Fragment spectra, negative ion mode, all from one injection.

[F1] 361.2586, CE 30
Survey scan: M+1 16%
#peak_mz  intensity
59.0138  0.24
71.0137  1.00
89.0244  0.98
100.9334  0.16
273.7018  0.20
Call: Composition C19H37O6-; not identified further. Confidence 0.98. Retention 6.2 min.
Chance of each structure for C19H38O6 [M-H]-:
- 2-(hydroxymethyl)-6-tridecoxyoxane-3,4,5-triol, CCCCCCCCCCCCCOC1OC(CO)C(O)C(O)C1O (0.37)
- not listed (0.63)

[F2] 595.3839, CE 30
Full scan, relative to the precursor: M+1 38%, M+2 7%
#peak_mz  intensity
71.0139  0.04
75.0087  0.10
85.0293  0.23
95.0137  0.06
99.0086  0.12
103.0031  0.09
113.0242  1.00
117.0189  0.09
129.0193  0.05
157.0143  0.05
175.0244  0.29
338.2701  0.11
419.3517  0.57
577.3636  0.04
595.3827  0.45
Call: Best ion formula, uncertain: C33H55O9-. Confidence 0.83. Retention 6.3 min.

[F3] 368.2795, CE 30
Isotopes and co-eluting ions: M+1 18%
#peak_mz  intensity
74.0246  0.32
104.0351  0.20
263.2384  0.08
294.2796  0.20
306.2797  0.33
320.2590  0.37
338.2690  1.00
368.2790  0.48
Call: C21H38NO4-; most likely C21H39NO4 as [M-H]-. No structure assigned. Confidence 1.00. Retention 6.3 min.

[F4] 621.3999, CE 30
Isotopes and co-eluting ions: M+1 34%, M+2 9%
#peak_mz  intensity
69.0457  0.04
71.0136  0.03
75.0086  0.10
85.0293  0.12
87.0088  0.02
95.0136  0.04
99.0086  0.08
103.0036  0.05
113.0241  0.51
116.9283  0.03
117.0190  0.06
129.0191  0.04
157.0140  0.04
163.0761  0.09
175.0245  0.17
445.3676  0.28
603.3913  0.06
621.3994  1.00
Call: Composition C35H57O9-; not identified further. Confidence 1.00. Retention 6.3 min.

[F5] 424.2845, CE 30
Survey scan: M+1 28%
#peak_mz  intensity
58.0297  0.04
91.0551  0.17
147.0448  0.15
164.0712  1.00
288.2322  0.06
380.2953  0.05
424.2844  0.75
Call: Composition C27H38NO3-; not identified further. Confidence 1.00. Retention 6.3 min.

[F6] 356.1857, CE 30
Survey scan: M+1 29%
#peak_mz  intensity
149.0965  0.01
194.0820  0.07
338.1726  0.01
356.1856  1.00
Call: C21H26NO4-; most likely C21H27NO4 as [M-H]-. No structure assigned. Class: Benzene and substituted derivatives. Confidence 0.99. Retention 6.4 min.

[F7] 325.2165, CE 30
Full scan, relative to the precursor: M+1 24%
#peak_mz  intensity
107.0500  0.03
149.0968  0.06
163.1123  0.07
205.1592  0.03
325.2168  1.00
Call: C22H29O2-; most likely C22H30O2 as [M-H]-. No structure assigned. Confidence 1.00. Retention 6.4 min.
Chance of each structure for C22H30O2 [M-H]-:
- Cc1cc(Cc2cc(C)cc(C(C)(C)C)c2O)c(O)c(C(C)C)c1 (0.15)
- 2,4-ditert-butyl-6-[(2-hydroxy-5-methylphenyl)methyl]phenol, Cc1ccc(O)c(Cc2cc(C(C)(C)C)cc(C(C)(C)C)c2O)c1 (0.06)
- 2,6-ditert-butyl-4-[(2-hydroxy-5-methylphenyl)methyl]phenol, Cc1ccc(O)c(Cc2cc(C(C)(C)C)c(O)c(C(C)(C)C)c2)c1 (0.03)
- not listed (0.76)

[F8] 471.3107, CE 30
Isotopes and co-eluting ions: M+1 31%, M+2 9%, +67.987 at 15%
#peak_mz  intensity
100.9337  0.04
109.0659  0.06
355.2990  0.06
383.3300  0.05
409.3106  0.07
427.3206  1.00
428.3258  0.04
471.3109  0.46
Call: Assigned ions: 427.3206 C28H43O3-, 409.3106 C28H41O2-, 109.0659 C7H9O-. C29H43O5-; most likely C29H44O5 as [M-H]-. No structure assigned. Confidence 0.98. Retention 6.4 min.

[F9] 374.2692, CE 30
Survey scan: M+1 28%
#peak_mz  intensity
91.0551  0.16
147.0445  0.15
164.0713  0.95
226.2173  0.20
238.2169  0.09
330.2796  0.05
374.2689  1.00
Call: Main product ions: 226.2173 C14H28NO-, 164.0713 C9H10NO2-, 91.0551 C7H7-. N-Tetradecanoylphenylalanine, CCCCCCCCCCCCCC(=O)NC(Cc1ccccc1)C(=O)O or a close isomer (C23H37NO3, [M-H]-). Confidence 0.92. Retention 6.4 min.
Chance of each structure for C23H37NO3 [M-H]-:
- N-Tetradecanoylphenylalanine, CCCCCCCCCCCCCC(=O)NC(Cc1ccccc1)C(=O)O (0.47)
- not listed (0.53)

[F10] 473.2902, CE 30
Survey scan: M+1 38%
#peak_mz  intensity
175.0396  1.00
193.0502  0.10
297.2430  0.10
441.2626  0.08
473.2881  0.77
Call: Main product ions: 297.2430 C18H33O3-, 175.0396 C10H7O3-. C28H41O6-; most likely C28H42O6 as [M-H]-. No structure assigned. Confidence 0.72. Retention 6.4 min.
Chance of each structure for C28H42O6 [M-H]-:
- COc1cc(C=CC(=O)OCCCCCCCCC=CCCCCCCCC(=O)O)ccc1O (0.06)
- CCCCCCC(CC=CCCCCCCCC(=O)O)OC(=O)C=Cc1ccc(O)c(OC)c1 (0.05)
- COC(=O)C=CCCCCCCCCCCCCCCOC(=O)C=Cc1ccc(O)c(OC)c1 (0.05)
- not listed (0.84)

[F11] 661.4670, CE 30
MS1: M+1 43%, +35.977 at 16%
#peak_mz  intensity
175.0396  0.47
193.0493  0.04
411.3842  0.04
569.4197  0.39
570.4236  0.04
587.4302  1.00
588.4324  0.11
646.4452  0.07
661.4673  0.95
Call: Composition C39H65O8-; not identified further. Confidence 1.00. Retention 6.5 min.

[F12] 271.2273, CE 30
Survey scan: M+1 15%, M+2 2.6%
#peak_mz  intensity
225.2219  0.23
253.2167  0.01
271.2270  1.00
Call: Composition C16H31O3-; not identified further. Confidence 1.00. Retention 6.5 min.

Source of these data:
Sample origin: Mus musculus
Acquired on: Thermo Orbitrap Exploris 120
Preparation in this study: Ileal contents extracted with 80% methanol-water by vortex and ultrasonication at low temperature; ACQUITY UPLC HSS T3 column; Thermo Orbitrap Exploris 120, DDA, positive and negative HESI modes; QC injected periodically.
This injection: dose: 24 mg/kg; strain: C57BL/6J; treatment: sodium fluoride (gavage); time: 8 weeks; extract: 80% methanol-water; material: ileal contents
Title: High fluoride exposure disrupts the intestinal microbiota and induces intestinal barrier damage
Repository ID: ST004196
